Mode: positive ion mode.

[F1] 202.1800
174.185 100 C10H24NO+ (CO lost)
202.180 47 C11H24NO2+ precursor
184.170 37 C11H22NO+ (H2O lost)
158.025 37
72.045 13 C3H6NO+
62.060 13 C2H8NO+
57.070 12 C4H9+
156.175 12 C10H22N+ (CH2O2 lost)
71.086 11 C5H11+
167.030 6
159.091 5
159.025 5
175.189 4
Result: Likely formula C11H23NO2 ([M+H]+, ion C11H24NO2+). Likely class: Carboxylic acids and derivatives. (p = 0.97). It comes off at 4.6 min.
Possible structures for C11H23NO2 [M+H]+ (probability): CCCCCCCCN(C=O)CCO (in silico), p=0.15; not listed, p=0.85

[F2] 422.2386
147.117 100 C11H15+
109.101 53 C8H13+
81.070 51 C6H9+
369.243 47
165.128 35 C11H17O+
67.055 32 C5H7+
89.060 31 C4H9O2+
105.070 29 C8H9+
85.065 27 C5H9O+
255.159 25 C14H23O4+
119.086 24 C9H11+
101.060 23 C5H9O2+
351.232 23
141.091 21 C8H13O2+
Result: Likely formula C19H32O9 ([M+NH4]+, ion C19H36NO9+). (p = 0.94). It comes off at 4.6 min.

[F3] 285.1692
107.086 100 C8H11+
147.117 59 C11H15+
165.128 35 C11H17O+
105.070 28 C8H9+
244.936 17
225.149 16 C13H21O3+ (C2H4O2 lost)
79.054 16 C6H7+
95.086 15 C7H11+
81.070 15 C6H9+
133.065 14 C9H9O+
223.117 14
232.122 13
93.070 13 C7H9+
262.159 12
Result: Likely formula C15H24O5 ([M+H]+, ion C15H25O5+). (p = 0.93). It comes off at 4.6 min.

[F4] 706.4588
143.107 100 C8H15O2+
89.060 21 C4H9O2+
133.086 12
Result: Likely formula C32H64O15 ([M+NH4]+, ion C32H68NO15+). (p = 0.99). It comes off at 4.7 min.
Possible structures for C32H64O15 [M+NH4]+ (probability): CCCCCC(=O)OCCOCCOCCOCCOCCOCCOCCOCCOCCOCCOCCOCCOCCO (in silico), p=0.18; not listed, p=0.82

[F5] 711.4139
711.415 100 C32H64NaO15+ precursor
89.060 30 C4H9O2+
133.086 19
87.044 15 C4H7O2+
177.112 6 C8H17O4+
171.138 6 C10H19O2+
73.029 5 C3H5O2+
131.070 5 C6H11O3+
81.070 3 C6H9+
91.054 3 C7H7+
131.086 3 C10H11+
105.070 2 C8H9+
119.086 2 C9H11+
86.097 2
Result: Likely formula C32H64O15 ([M+Na]+, ion C32H64NaO15+). Another ion of the same compound would help confirm this. (p = 0.92). It comes off at 4.7 min.

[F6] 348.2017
151.112 100 C10H15O+
211.133 44 C12H19O3+
133.101 39
93.070 25 C7H9+
81.070 19 C6H9+
107.086 18 C8H11+
109.101 18 C8H13+
271.154 16 C14H23O5+ (C2H7NO2 lost)
169.122 14 C10H17O2+
69.070 10 C5H9+
71.049 8 C4H7O+
123.117 7 C9H15+
79.054 6 C6H7+
152.115 6
Result: Likely formula C16H26O7 ([M+NH4]+, ion C16H30NO7+). (p = 0.97). It comes off at 4.7 min.

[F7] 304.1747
125.096 100 C8H13O+
107.086 98 C8H11+
79.054 38 C6H7+
123.117 24 C9H15+
227.128 16 C12H19O4+ (C2H7NO2 lost)
83.049 13 C5H7O+
84.045 10
225.185 8
167.107 8 C10H15O2+
57.034 7 C3H5O+
81.070 7 C6H9+
185.117 6 C10H17O3+
55.055 5 C4H7+
108.089 5
Result: Likely formula C14H22O6 ([M+NH4]+, ion C14H26NO6+). (p = 0.92). It comes off at 4.7 min.

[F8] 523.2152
523.215 100 C24H36NaO11+ precursor
117.070 77 C9H9+
463.194 66 C22H32NaO9+ (C2H4O2 lost)
143.086 30 C11H11+
403.173 29
201.128 25 C14H17O+
89.060 20 C4H9O2+
131.086 17 C10H11+
343.152 16 C18H24NaO5+
145.101 15 C11H13+
159.117 14 C12H15+
283.130 12 C16H20NaO3+
128.083 10
121.065 10 C8H9O+
Result: Likely formula C24H36O11 ([M+Na]+, ion C24H36NaO11+). (p = 0.96). It comes off at 4.7 min.

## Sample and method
Source: Homo sapiens
Instrument: Q Exactive
Study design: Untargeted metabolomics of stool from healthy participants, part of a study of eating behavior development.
Material: stool
Method: C18 RP-UHPLC, Q Exactive, positive mode
Extract: ethanol-water (9:1)
Clinical group: healthy
Project: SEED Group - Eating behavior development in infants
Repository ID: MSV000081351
